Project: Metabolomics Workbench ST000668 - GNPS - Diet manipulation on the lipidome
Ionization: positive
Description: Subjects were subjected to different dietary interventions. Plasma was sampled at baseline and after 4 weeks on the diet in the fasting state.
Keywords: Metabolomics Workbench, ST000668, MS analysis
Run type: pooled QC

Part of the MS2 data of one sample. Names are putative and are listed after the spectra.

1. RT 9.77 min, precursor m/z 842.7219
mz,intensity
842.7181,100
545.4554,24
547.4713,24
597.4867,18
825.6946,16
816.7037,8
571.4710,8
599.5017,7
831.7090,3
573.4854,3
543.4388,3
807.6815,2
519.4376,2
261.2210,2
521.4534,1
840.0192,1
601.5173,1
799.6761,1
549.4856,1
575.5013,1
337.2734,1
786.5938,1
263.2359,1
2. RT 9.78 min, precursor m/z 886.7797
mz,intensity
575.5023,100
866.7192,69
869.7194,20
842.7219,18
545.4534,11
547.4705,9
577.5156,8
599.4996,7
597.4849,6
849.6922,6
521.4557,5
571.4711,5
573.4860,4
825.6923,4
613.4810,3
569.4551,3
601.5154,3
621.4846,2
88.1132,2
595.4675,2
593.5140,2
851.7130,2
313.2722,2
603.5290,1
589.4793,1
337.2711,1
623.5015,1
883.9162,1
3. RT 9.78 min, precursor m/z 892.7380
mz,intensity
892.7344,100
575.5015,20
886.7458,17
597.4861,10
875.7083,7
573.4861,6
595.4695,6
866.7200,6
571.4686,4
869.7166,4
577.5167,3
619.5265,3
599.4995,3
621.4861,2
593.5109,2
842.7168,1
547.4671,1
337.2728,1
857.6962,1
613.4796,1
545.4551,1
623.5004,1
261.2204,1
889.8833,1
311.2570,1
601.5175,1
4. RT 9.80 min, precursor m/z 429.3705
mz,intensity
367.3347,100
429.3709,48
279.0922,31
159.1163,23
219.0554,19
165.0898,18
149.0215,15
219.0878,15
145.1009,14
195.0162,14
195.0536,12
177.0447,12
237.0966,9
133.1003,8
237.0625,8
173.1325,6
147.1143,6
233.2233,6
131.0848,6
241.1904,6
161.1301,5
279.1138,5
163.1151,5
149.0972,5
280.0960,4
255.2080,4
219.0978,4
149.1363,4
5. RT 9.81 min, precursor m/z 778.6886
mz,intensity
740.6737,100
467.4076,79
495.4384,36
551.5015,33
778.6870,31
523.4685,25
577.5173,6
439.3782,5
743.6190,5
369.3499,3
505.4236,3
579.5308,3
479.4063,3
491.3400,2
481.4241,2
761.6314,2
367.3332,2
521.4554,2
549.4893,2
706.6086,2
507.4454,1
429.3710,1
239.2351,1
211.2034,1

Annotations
1 (842.7219): Composition C53H96NO6+; not identified further. Likely class: Glycerolipids. Confidence 1.00.
Peak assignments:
- m/z 261.2210 C18H29O+
- m/z 519.4376 C33H59O4+
- m/z 521.4534 C33H61O4+
- m/z 543.4388 C35H59O4+
- m/z 545.4554 C35H61O4+
- m/z 547.4713 C35H63O4+
- m/z 571.4710 C37H63O4+
- m/z 573.4854 C37H65O4+
- m/z 597.4867 C39H65O4+
- m/z 599.5017 C39H67O4+
- m/z 601.5173 C39H69O4+
- m/z 807.6815 C53H91O5+ (H2O + NH3 lost)
- m/z 816.7037 C51H94NO6+ (C2H2 lost)
- m/z 825.6946 C53H93O6+ (NH3 lost)
- m/z 842.7181 precursor
2 (886.7797): Level 3: TG 53:4 | C56H100O6 | [M+NH4]+. Only the total of carbons and double bonds is known.
Peak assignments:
- m/z 521.4557 C33H61O4+
- m/z 545.4534 C35H61O4+
- m/z 547.4705 C35H63O4+
- m/z 571.4711 C37H63O4+
- m/z 575.5023 C37H67O4+
- m/z 577.5156 C37H69O4+
- m/z 599.4996 C39H67O4+
- m/z 842.7219 C53H96NO6+ (C3H8 lost)
3 (892.7380): Composition C57H98NO6+; not identified further. Likely class: Glycerolipids.
Peak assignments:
- m/z 337.2728 C21H37O3+
- m/z 547.4671 C35H63O4+
- m/z 571.4686 C37H63O4+
- m/z 573.4861 C37H65O4+
- m/z 575.5015 C37H67O4+
- m/z 577.5167 C37H69O4+
- m/z 593.5109 C37H69O5+
- m/z 595.4695 C39H63O4+
- m/z 597.4861 C39H65O4+
- m/z 599.4995 C39H67O4+
- m/z 613.4796 C39H65O5+
- m/z 619.5265 C39H71O5+
- m/z 621.4861 C41H65O4+
- m/z 842.7168 C53H96NO6+ (C4H2 lost)
- m/z 857.6962 C57H93O5+ (H2O + NH3 lost)
- m/z 866.7200 C55H96NO6+ (C2H2 lost)
- m/z 875.7083 C57H95O6+ (NH3 lost)
- m/z 892.7344 precursor
4 (429.3705): Composition C29H49O2+; not identified further. Confidence 0.93.
Peak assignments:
- m/z 131.0848 C10H11+
- m/z 133.1003 C10H13+
- m/z 145.1009 C11H13+
- m/z 159.1163 C12H15+
- m/z 165.0898 C10H13O2+
- m/z 173.1325 C13H17+
- m/z 367.3347 C27H43+ (C2H6O2 lost)
- m/z 429.3709 precursor
5 (778.6886): Composition C48H92NO6+; not identified further. Likely class: Glycerolipids.
Peak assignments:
- m/z 439.3782 C27H51O4+
- m/z 467.4076 C29H55O4+
- m/z 495.4384 C31H59O4+
- m/z 523.4685 C33H63O4+
- m/z 551.5015 C35H67O4+
- m/z 577.5173 C37H69O4+
- m/z 740.6737 C45H90NO6+ (C3H2 lost)
- m/z 778.6870 precursor
